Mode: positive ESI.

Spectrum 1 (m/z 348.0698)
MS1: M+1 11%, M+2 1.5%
136.061 [100]; 97.029 [6] C5H5O2+
-> The ion is C10H15N5O7P+. Likely class: Purine nucleotides. Observed at 7.9 min. CE 35.

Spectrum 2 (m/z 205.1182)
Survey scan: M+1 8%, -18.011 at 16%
82.066 [100] C5H8N+ loss of C3H9NO4; 124.076 [73] C7H10NO+ loss of CH7NO3; 141.102 [63] C7H13N2O+ loss of CH2O2 + H2O; 187.107 [30] C8H15N2O3+ loss of H2O; 116.071 [14] C5H10NO2+ loss of C3H7NO2; 74.024 [12] C2H4NO2+ loss of C6H13NO2; 114.091 [10] C6H12NO+ loss of C2H5NO3; 128.070 [9] C6H10NO2+ loss of C2H7NO2; 170.081 [6] C8H12NO3+ loss of H2O + NH3; 142.086 [5] C7H12NO2+ loss of CH5NO2; 145.097 [5] C6H13N2O2+ loss of C2H4O2; 188.070 [4]; 146.060 [4]; 72.045 [3]
-> Ion C8H17N2O4+, likely [M+H]+ of C8H16N2O4; structure open. Likely class: Carboxylic acids and derivatives. Observed at 6.6 min. CE 35.
Structure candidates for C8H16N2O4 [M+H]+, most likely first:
CC(=O)NCCC(O)CC(N)C(=O)O (in silico) 16%
N6-Acetyl-5S-hydroxy-lysine, CC(=O)NCC(O)CCC(N)C(=O)O 10%
other 74%

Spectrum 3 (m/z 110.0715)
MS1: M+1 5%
110.071 [100] C5H8N3+ precursor; 83.061 [31] C4H7N2+ loss of HCN; 93.045 [26] C5H5N2+ loss of NH3; 81.045 [2] C4H5N2+ loss of CH3N; 56.050 [1] C3H6N+ loss of C2H2N2; 82.053 [1]
-> The ion is C5H8N3+. Observed at 7.2 min. CE 35.

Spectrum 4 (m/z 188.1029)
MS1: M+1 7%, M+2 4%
84.045 [100] C4H6NO+ loss of C3H8N2O2; 171.076 [89] C7H11N2O3+ loss of NH3; 130.050 [72] C5H8NO3+ loss of C2H6N2; 188.103 [29] C7H14N3O3+ precursor; 143.081 [16] C6H11N2O2+ loss of CH3NO; 101.071 [6] C4H9N2O+ loss of C3H5NO2; 126.055 [5] C6H8NO2+ loss of CH6N2O; 60.045 [4] C2H6NO+ loss of C5H8N2O2; 153.066 [4] C7H9N2O2+ loss of H2O + NH3; 129.066 [3]; 125.071 [3]; 83.061 [3]; 59.061 [2]; 147.076 [2]
-> Ion C7H14N3O3+, likely [M+H]+ of C7H13N3O3; structure open. Likely class: Carboxylic acids and derivatives. Observed at 6.9 min. CE 35.
Structure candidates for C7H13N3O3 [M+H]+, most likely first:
CC(=N)NC(=O)CCC(N)C(=O)O (in silico) 13%
CC(=O)NC(CCC(=N)N)C(=O)O (in silico) 5%
5-amino-2-(1-aminoethylideneamino)-5-oxopentanoic acid, CC(N)=NC(CCC(N)=O)C(=O)O 5%
other 77%

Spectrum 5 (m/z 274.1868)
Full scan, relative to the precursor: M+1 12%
175.119 [100] C6H15N4O2+ loss of C5H9NO; 274.187 [63] C11H24N5O3+ precursor; 70.066 [61] C4H8N+; 257.160 [39] C11H21N4O3+ loss of NH3; 215.139 [23] C10H19N2O3+ loss of CH5N3; 112.087 [15] C5H10N3+ loss of C6H14N2O3; 214.155 [13] C10H20N3O2+ loss of CH4N2O; 60.056 [12]; 158.092 [10] C6H12N3O2+ loss of C5H12N2O; 211.155 [8] C10H19N4O+ loss of CH5NO2; 157.108 [7] C6H13N4O+ loss of C5H11NO2; 72.081 [7] C4H10N+; 198.112 [6]; 142.097 [5] C6H12N3O+ loss of C5H12N2O2
-> Ion C11H24N5O3+, likely [M+H]+ of C11H23N5O3; structure open. Likely class: Carboxylic acids and derivatives. Observed at 7.0 min. CE 35.
Structure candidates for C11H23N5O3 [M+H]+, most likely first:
Arg-Val, CC(C)C(NC(=O)C(N)CCCNC(=N)N)C(=O)O 20%
other 80%

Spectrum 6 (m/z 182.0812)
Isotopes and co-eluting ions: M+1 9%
136.075 [100] C8H10NO+ loss of CH2O2; 123.044 [36] C7H7O2+ loss of C2H5NO; 165.054 [35] C9H9O3+ loss of NH3; 147.044 [21] C9H7O2+ loss of H2O + NH3; 119.049 [18] C8H7O+ loss of CH5NO2; 91.055 [4] C7H7+ loss of C2H5NO3; 182.080 [3] C9H12NO3+ precursor
-> Level 2: Tyrosine | C9H11NO3 | [M+H]+ | c1cc(O)ccc1CC(N)C(=O)O. Belongs to Organic acids and derivatives > Carboxylic acids and derivatives. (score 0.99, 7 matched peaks). Observed at 6.4 min. CE 35.

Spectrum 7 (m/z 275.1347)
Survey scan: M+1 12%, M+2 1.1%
84.045 [100] C4H6NO+ loss of C6H13N3O4; 83.061 [31] C4H7N2+ loss of C6H12N2O5; 70.066 [16] C4H8N+; 130.050 [13] C5H8NO3+ loss of C5H11N3O2; 71.069 [5]; 84.081 [3]; 101.071 [2]; 84.065 [2]
-> Ion C10H19N4O5+, likely [M+H]+ of C10H18N4O5; structure open. Likely class: Carboxylic acids and derivatives. Observed at 6.9 min. CE 70.
Structure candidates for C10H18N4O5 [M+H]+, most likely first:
H-Gln-Gln-OH, NC(=O)CCC(N)C(=O)NC(CCC(N)=O)C(=O)O 16%
Glutaminyl-Gamma-glutamate, NC(=O)CCC(N)C(=O)NC(=O)CCC(N)C(=O)O 3%
other 81%

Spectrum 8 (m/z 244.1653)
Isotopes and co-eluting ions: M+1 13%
70.066 [100] C4H8N+ loss of C7H14N2O3; 147.112 [47] C6H15N2O2+ loss of C5H7NO; 84.081 [38] C5H10N+ loss of C6H12N2O3; 129.102 [29] C6H13N2O+ loss of C5H9NO2; 130.086 [29] C6H12NO2+ loss of C5H10N2O; 244.165 [18] C11H22N3O3+ precursor; 101.108 [8] C5H13N2+ loss of C6H9NO3; 226.155 [6] C11H20N3O2+ loss of H2O; 209.128 [6]; 116.071 [3]; 227.139 [2] C11H19N2O3+ loss of NH3
-> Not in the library, but it fragments like a known compound (CCCC=CC(=O)NC(CCCCN)C(=O)O) offset by +0.9952 = +N -CH. Likely C11H21N3O3, observed as [M+H]+. The link is tentative. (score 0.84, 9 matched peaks). Observed at 7.8 min. CE 35.

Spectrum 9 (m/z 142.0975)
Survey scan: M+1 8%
124.087 [100] C6H10N3+ loss of H2O; 142.097 [52] C6H12N3O+ precursor; 81.045 [29] C4H5N2+ (*Cc1cnc[nH]1); 125.071 [14] C6H9N2O+ loss of NH3; 95.061 [10] C5H7N2+ loss of CH5NO; 83.061 [5] C4H7N2+ (*Cc1cnc[nH]1); 107.061 [2] C6H7N2+ loss of H2O + NH3
-> C6H11N3O, seen as [M+H]+. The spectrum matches Histidinol, NC(CO)Cc1cnc[nH]1 (MSI level 2). Belongs to Organic nitrogen compounds / Organonitrogen compounds. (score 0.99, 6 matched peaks). Observed at 7.2 min. CE 35.

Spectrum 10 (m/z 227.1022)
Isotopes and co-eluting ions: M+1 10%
191.081 [100] C10H11N2O2+ loss of 2 H2O; 149.071 [73] C8H9N2O+ loss of C2H6O3; 154.073 [70] C7H10N2O2+•; 227.102 [58] C10H15N2O4+ precursor; 209.092 [17] C10H13N2O3+ loss of H2O; 167.081 [14] C8H11N2O2+ loss of C2H4O2; 163.086 [10] C9H11N2O+ loss of CH2O2 + H2O; 136.063 [7]; 181.097 [3]
-> Ion C10H15N2O4+, likely [M+H]+ of C10H14N2O4; structure open. Observed at 7.0 min. CE 35.

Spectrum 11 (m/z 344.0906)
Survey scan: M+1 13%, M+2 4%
344.090 [100] C13H18N3O6S+ precursor; 326.080 [50] C13H16N3O5S+ loss of H2O; 269.058 [23] C11H13N2O4S+ loss of C2H5NO2; 212.095 [13]; 197.038 [10] C8H9N2O2S+ loss of C5H9NO4; 225.069 [10] C10H13N2O2S+ loss of C3H5NO4; 213.098 [8] C10H15NO4+•; 280.074 [7] C12H14N3O3S+ loss of CH2O2 + H2O; 241.064 [4] C10H13N2O3S+ loss of C3H5NO3; 298.085 [4] C12H16N3O4S+ loss of CH2O2; 165.065 [2] C8H9N2O2+ loss of C5H9NO4S; 153.066 [1]; 70.066 [1]
-> Ion C13H18N3O6S+, likely [M+H]+ of C13H17N3O6S; structure open. Observed at 6.7 min. CE 35.

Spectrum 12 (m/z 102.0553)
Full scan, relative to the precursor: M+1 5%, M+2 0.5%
58.066 [100] C3H8N+ loss of CO2; 86.060 [80]; 56.050 [76] C3H6N+ loss of CH2O2; 57.034 [20] C3H5O+ loss of CH3NO; 61.011 [15]; 57.053 [11]; 102.055 [9] C4H8NO2+ precursor; 84.045 [6] C4H6NO+ loss of H2O; 87.044 [5]; 73.085 [5]
-> The ion is C4H8NO2+. Observed at 7.0 min. CE 35.

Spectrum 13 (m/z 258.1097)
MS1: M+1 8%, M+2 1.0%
104.107 [100] C5H14NO+ loss of C3H7O5P; 184.073 [15] C5H15NO4P+ loss of C3H6O2; 125.000 [13] C2H6O4P+ loss of C6H15NO2; 86.097 [7] C5H12N+ loss of C3H9O6P; 258.110 [6] C8H21NO6P+ precursor
-> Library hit: Glycero-3-phosphocholine; C8H20NO6P; [M+H]+; C[N+](C)(C)CCOP(=O)([O-])OCC(O)CO. (Glycerophospholipids). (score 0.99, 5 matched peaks). Observed at 7.1 min. CE 35.

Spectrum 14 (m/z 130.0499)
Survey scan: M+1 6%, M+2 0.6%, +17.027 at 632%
74.024 [100] C2H4NO2+ loss of C3H4O; 86.097 [82]; 87.056 [70]; 84.045 [37] C4H6NO+ loss of CH2O2; 116.034 [26] C4H6NO3+ loss of CH2; 88.040 [22] C3H6NO2+ loss of C2H2O; 86.060 [22] C4H8NO+ loss of CO2; 114.055 [18]; 86.049 [17]; 114.091 [13]; 69.070 [7]; 85.048 [4]; 70.029 [3]; 79.055 [2]
-> The ion is C5H8NO3+. Likely class: Carboxylic acids and derivatives. May be an in-source fragment. Observed at 7.8 min. CE 35.

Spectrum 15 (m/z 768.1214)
261.126 [100]; 136.062 [59]; 132.048 [26] C5H10NOS+ (*CCC(=O)NCCS); 159.058 [26] C6H11N2OS+; 88.022 [20] C3H6NS+; 184.097 [15]; 142.086 [14]; 243.116 [13]; 99.056 [10] C4H7N2O+; 114.037 [7] C5H8NS+; 175.053 [7]; 72.045 [5] C3H6NO+; 124.076 [4]; 130.086 [3] C6H12NO2+
-> Coenzyme a, C21H36N7O16P3S, [M+H]+, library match (level 2). SMILES OP(=O)(O)OC1C(COP(=O)(O)OP(=O)(O)OCC(C)(C)C(O)C(=O)NCCC(=O)NCCS)OC(n2cnc3c(N)ncnc32)C1O. Belongs to Nucleosides, nucleotides, and analogues > Purine nucleotides. Observed at 7.6 min. CE 40.

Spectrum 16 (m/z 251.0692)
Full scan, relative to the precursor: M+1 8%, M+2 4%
84.045 [100] C4H6NO+ loss of C4H9NO4S; 130.050 [84] C5H8NO3+ loss of C3H7NO2S; 122.027 [78] C3H8NO2S+ loss of C5H7NO3; 188.037 [34] C7H10NO3S+ loss of CH5NO2; 142.032 [29] C6H8NOS+ loss of C2H7NO4; 234.043 [20] C8H12NO5S+ loss of NH3; 105.001 [14] C3H5O2S+ loss of C5H10N2O3; 76.022 [13] C2H6NS+ loss of C6H9NO5; 102.055 [5] C4H8NO2+ loss of C4H7NO3S; 86.990 [3]; 251.069 [3] C8H15N2O5S+ precursor
-> Ion C8H15N2O5S+, likely [M+H]+ of C8H14N2O5S; structure open. Likely class: Carboxylic acids and derivatives. Observed at 7.7 min. CE 35.
Structure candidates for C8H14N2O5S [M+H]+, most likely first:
gamma-Glutamylcysteine, NC(CCC(=O)NC(CS)C(=O)O)C(=O)O 30%
other 70%

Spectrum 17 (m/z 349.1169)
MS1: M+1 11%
171.076 [100] C7H11N2O3+ loss of C5H10N2O3S; 142.032 [70] C6H8NOS+; 170.027 [47] C7H8NO2S+ loss of C5H13N3O4; 130.050 [43] C5H8NO3+; 84.045 [27] C4H6NO+; 245.059 [22] C9H13N2O4S+ loss of C3H8N2O2; 162.022 [13] C5H8NO3S+ loss of C7H13N3O3; 199.053 [12] C8H11N2O2S+ loss of C4H10N2O4; 227.048 [11] C9H11N2O3S+ loss of C3H10N2O3; 76.022 [8] C2H6NS+; 179.048 [7] C5H11N2O3S+ loss of C7H10N2O3; 126.055 [6] C6H8NO2+; 153.066 [5] C7H9N2O2+ loss of C5H12N2O4S; 203.048 [5] C7H11N2O3S+ loss of C5H10N2O3
-> Ion C12H21N4O6S+, likely [M+H]+ of C12H20N4O6S; structure open. Likely class: Carboxylic acids and derivatives. Observed at 7.4 min. CE 35.

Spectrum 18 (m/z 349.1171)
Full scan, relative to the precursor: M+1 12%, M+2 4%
171.076 [100] C7H11N2O3+ loss of C5H10N2O3S; 142.032 [71] C6H8NOS+; 170.027 [47] C7H8NO2S+ loss of C5H13N3O4; 130.050 [42] C5H8NO3+; 84.045 [26] C4H6NO+; 245.059 [21] C9H13N2O4S+ loss of C3H8N2O2; 227.048 [12] C9H11N2O3S+ loss of C3H10N2O3; 162.022 [11] C5H8NO3S+ loss of C7H13N3O3; 199.053 [10] C8H11N2O2S+ loss of C4H10N2O4; 76.022 [9] C2H6NS+; 179.048 [6] C5H11N2O3S+ loss of C7H10N2O3; 153.066 [6] C7H9N2O2+ loss of C5H12N2O4S; 229.064 [5] C9H13N2O3S+ loss of C3H8N2O3; 126.055 [5] C6H8NO2+
-> Ion C12H21N4O6S+, likely [M+H]+ of C12H20N4O6S; structure open. Likely class: Carboxylic acids and derivatives. Observed at 6.9 min. CE 35.

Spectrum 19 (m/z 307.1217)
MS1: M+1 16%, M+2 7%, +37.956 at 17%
164.082 [100] C8H10N3O+ loss of C6H9NOS; 122.071 [59] C6H8N3+ loss of C8H11NO2S; 144.048 [41] C6H10NOS+ loss of C8H9N3O
-> Ion C14H19N4O2S+, likely [M]+ of C14H19N4O2S; structure open. Likely class: Diazines. Observed at 7.7 min. CE 35.
Structure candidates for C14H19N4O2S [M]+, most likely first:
CC(=O)Nc1nc(C)ncc1C[n+]1csc(CCO)c1C (in silico) 20%
CC(=O)OCCc1sc[n+](Cc2cnc(C)nc2N)c1C 9%
CC(=O)Nc1ccc(C[n+]2csc(CCO)c2C)c(N)n1 3%
other 68%

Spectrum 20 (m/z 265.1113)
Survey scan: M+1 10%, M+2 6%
122.071 [100] C6H8N3+ loss of C6H9NOS; 144.047 [26] C6H10NOS+ loss of C6H7N3; 134.027 [7]; 81.045 [2]
-> The ion is C12H17N4OS+. Likely class: Diazines. Observed at 7.3 min. CE 35.

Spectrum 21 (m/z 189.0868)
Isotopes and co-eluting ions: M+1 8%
189.087 [100] C7H13N2O4+ precursor; 84.045 [54] C4H6NO+ loss of C3H7NO3; 130.050 [52] C5H8NO3+ loss of C2H5NO; 102.055 [38] C4H8NO2+ loss of C3H5NO2; 126.091 [31]; 143.081 [16] C6H11N2O2+ loss of CH2O2; 144.065 [12] C6H10NO3+ loss of CH3NO; 84.081 [12] C5H10N+ loss of C2H3NO4; 148.060 [12] C5H10NO4+ loss of C2H3N; 171.076 [11] C7H11N2O3+ loss of H2O; 131.034 [7] C5H7O4+ loss of C2H6N2; 85.029 [7] C4H5O2+ loss of C3H8N2O2; 126.055 [5] C6H8NO2+ loss of CH5NO2; 153.065 [3] C7H9N2O2+ loss of 2 H2O
-> Ion C7H13N2O4+, likely [M+H]+ of C7H12N2O4; structure open. Likely class: Carboxylic acids and derivatives. Observed at 7.2 min. CE 35.
Structure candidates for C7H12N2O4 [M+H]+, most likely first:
2-(1-aminoethylideneamino)pentanedioic acid, CC(N)=NC(CCC(=O)O)C(=O)O 44%
2-(ethyldiazenyl)pentanedioic acid, CCN=NC(CCC(=O)O)C(=O)O 6%
2-(methyliminomethylamino)pentanedioic acid, CN=CNC(CCC(=O)O)C(=O)O 5%
other 45%

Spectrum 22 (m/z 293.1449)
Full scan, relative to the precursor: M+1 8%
130.050 [100] C5H8NO3+ loss of C5H13N3O3; 147.076 [65] C5H11N2O3+ loss of C5H10N2O3; 84.045 [15] C4H6NO+; 101.071 [6] C4H9N2O+ loss of C6H12N2O5
-> The ion is C10H21N4O6+. Likely class: Carboxylic acids and derivatives. Observed at 7.5 min. CE 35.

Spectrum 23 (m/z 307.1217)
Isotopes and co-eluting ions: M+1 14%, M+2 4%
122.071 [100] C6H8N3+ loss of C8H11NO2S; 186.058 [9] C8H12NO2S+ loss of C6H7N3; 81.045 [3]; 126.037 [3]
-> Ion C14H19N4O2S+, likely [M]+ of C14H19N4O2S; structure open. Likely class: Diazines. Observed at 7.0 min. CE 35.
Structure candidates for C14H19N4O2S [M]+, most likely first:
CC(=O)OCCc1sc[n+](Cc2cnc(C)nc2N)c1C 44%
CC(=O)Nc1nc(C)ncc1C[n+]1csc(CCO)c1C (in silico) 6%
other 50%

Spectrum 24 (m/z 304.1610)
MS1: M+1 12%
175.119 [100] C6H15N4O2+ loss of C5H7NO3; 158.092 [85] C6H12N3O2+ loss of C5H10N2O3; 304.161 [35] C11H22N5O5+ precursor; 116.071 [35] C5H10NO2+ loss of C6H12N4O3; 112.087 [22] C5H10N3+ loss of C6H12N2O5; 70.066 [21] C4H8N+; 286.150 [20] C11H20N5O4+ loss of H2O; 130.050 [15] C5H8NO3+ loss of C6H14N4O2; 102.055 [13] C4H8NO2+; 115.087 [13] C5H11N2O+ loss of C6H11N3O4; 210.087 [11] C9H12N3O3+ loss of C2H10N2O2; 130.097 [9] C5H12N3O+ loss of C6H10N2O4; 114.103 [8] C5H12N3+ loss of C6H10N2O5; 256.140 [8] C10H18N5O3+ loss of CH4O2
-> Ion C11H22N5O5+, likely [M+H]+ of C11H21N5O5; structure open. Likely class: Carboxylic acids and derivatives. Observed at 7.7 min. CE 35.

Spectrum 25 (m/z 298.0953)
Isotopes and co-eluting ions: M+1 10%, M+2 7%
136.043 [100] C4H10NO2S+ loss of C6H10O5; 134.027 [74] C4H8NO2S+ loss of C6H12O5; 160.042 [71] C6H10NO2S+ loss of C4H10O5; 136.061 [45] C4H10NO4+ loss of C6H10O3S; 90.038 [41] C3H8NS+; 85.029 [39] C4H5O2+; 178.053 [36] C6H12NO3S+ loss of C4H8O4; 114.037 [34] C5H8NS+ loss of C5H12O7; 118.032 [24] C4H8NOS+ loss of C6H12O6; 88.022 [24] C3H6NS+; 132.048 [22] C5H10NOS+ loss of C5H10O6; 262.074 [22] C10H16NO5S+ loss of 2 H2O; 127.039 [19] C6H7O3+ loss of C4H13NO4S; 234.079 [16] C9H16NO4S+ loss of CH2O2 + H2O
-> Ion C10H20NO7S+, likely [M+H]+ of C10H19NO7S; structure open. Observed at 6.5 min. CE 35.
Structure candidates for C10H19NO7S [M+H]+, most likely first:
O=C(O)C(CCS)NC1OC(CO)C(O)C(O)C1O (in silico) 19%
O=CC(NC(CCS)C(=O)O)C(O)C(O)C(O)CO (in silico) 3%
other 78%

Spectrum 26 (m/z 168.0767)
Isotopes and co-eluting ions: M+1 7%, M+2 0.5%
124.087 [100] C6H10N3+ loss of CO2; 95.061 [61] C5H7N2+ loss of C2H3NO2; 168.077 [16] C7H10N3O2+ precursor; 107.061 [14] C6H7N2+ loss of CH3NO2; 109.063 [5]; 97.076 [5] C5H9N2+ loss of C2HNO2; 83.061 [2]
-> Spinacine, O=C(O)C1Cc2[nH]cnc2CN1; C7H9N3O2, [M+H]+. No standard was run. Observed at 6.8 min. CE 35.
Structure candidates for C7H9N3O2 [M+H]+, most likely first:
Spinacine, O=C(O)C1Cc2[nH]cnc2CN1 97%
other 3%

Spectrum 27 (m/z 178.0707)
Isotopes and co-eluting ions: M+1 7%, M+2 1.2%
114.055 [100] C5H8NO2+ loss of CH2O2 + H2O; 132.065 [77] C5H10NO3+ loss of CH2O2; 96.045 [33] C5H6NO+ loss of CH6O4; 142.050 [21] C6H8NO3+ loss of 2 H2O; 74.024 [18] C2H4NO2+ loss of C4H8O3; 178.071 [18] C6H12NO5+ precursor; 160.060 [12] C6H10NO4+ loss of H2O; 86.060 [11] C4H8NO+ loss of C2H4O4; 97.029 [7] C5H5O2+ loss of CH7NO3
-> The ion is C6H12NO5+. Likely class: Carboxylic acids and derivatives. Observed at 7.0 min. CE 35.

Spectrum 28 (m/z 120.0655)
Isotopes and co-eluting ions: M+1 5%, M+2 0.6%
74.061 [100] C3H8NO+ loss of CH2O2; 102.055 [39] C4H8NO2+ loss of H2O; 56.050 [16] C3H6N+ loss of CH2O2 + H2O; 120.065 [11] C4H10NO3+ precursor; 84.045 [4] C4H6NO+ loss of 2 H2O
-> Ion C4H10NO3+, likely [M+H]+ of C4H9NO3; structure open. Likely class: Carboxylic acids and derivatives. Observed at 7.1 min. CE 35.

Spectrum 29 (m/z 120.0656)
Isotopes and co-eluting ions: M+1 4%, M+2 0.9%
74.061 [100] C3H8NO+ loss of CH2O2; 102.055 [18] C4H8NO2+ loss of H2O; 120.065 [15] C4H10NO3+ precursor; 56.050 [10] C3H6N+ loss of CH2O2 + H2O; 84.045 [3]
-> Ion C4H10NO3+, likely [M+H]+ of C4H9NO3; structure open. Likely class: Carboxylic acids and derivatives. Observed at 7.5 min. CE 35.

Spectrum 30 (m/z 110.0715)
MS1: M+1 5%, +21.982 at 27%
110.071 [100] C5H8N3+ precursor; 83.061 [32] C4H7N2+ loss of HCN; 93.045 [27] C5H5N2+ loss of NH3; 81.045 [2] C4H5N2+ loss of CH3N; 82.053 [1]; 56.050 [1]
-> Ion C5H8N3+, likely [M+H]+ of C5H7N3; structure open. Observed at 7.6 min. CE 35.
Structure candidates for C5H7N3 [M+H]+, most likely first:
2-(1H-imidazol-5-yl)ethenamine, NC=Cc1cnc[nH]1 6%
3,4-diaminopyridine, N=c1cc[nH]cc1N 4%
other 90%

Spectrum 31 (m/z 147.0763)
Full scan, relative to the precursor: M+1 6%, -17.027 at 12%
130.050 [100] C5H8NO3+ loss of NH3; 84.045 [70] C4H6NO+ loss of CH5NO2; 147.076 [10] C5H11N2O3+ precursor; 101.071 [7] C4H9N2O+ loss of CH2O2; 102.055 [3] C4H8NO2+ loss of CH3NO
-> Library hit: Glutamine; C5H10N2O3; [M+H]+; N=C(O)CCC(N)C(=O)O. Class: Organic acids and derivatives > Carboxylic acids and derivatives. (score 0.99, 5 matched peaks). Observed at 7.4 min. CE 35.

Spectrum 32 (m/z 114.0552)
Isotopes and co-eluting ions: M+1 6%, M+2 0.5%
86.060 [100] C4H8NO+ loss of CO; 114.055 [53] C5H8NO2+ precursor; 68.050 [17] C4H6N+ loss of CH2O2; 55.019 [12] C3H3O+ loss of C2H5NO; 96.045 [10] C5H6NO+ loss of H2O; 72.045 [3]; 97.029 [3]; 69.034 [3]; 60.045 [2]
-> The ion is C5H8NO2+. Observed at 6.7 min. CE 35.
Structure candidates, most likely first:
5-aminolevulinic acid, NCC(=O)CCC(=O)O as [M+H-H2O]+ 22%
N=C1CCCC(=O)O1 as [M+H]+ (in silico) 8%
Glutarimide, O=C1CCCC(=O)N1 as [M+H]+ 7%
other 63%

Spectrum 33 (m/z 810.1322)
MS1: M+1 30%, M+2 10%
303.137 [100]; 159.058 [32] C6H11N2OS+; 136.062 [32]; 201.069 [19]; 184.096 [12]; 99.056 [8]; 175.053 [7]; 142.086 [6]; 174.058 [6]; 261.126 [4]; 88.022 [3]; 103.021 [3]; 243.116 [3]; 428.036 [2]
-> Formula C23H38N7O17P3S, ion [M+H]+. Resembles Acetyl-CoA (CC(=O)SCCN=C(O)CCN=C(O)C(O)C(C)(C)COP(=O)(O)OP(=O)(O)OCC1OC(n2cnc3c(N)ncnc32)C(O)C1OP(=O)(O)O) but not peak for peak; possibly an isomer. Belongs to Fatty Acyls. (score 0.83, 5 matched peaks). Observed at 6.8 min. CE 35.

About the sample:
Organism: Saccharomyces cerevisiae
Mass spectrometer: Thermo Q Exactive Orbitrap
Genotype: wild type
Medium: yeast Synthetic Complete Medium
Material: yeast cells
Extract: 80% methanol
Study: A pathogenic role for histone H3 copper reductase activity in a yeast model of Friedreich’s Ataxia
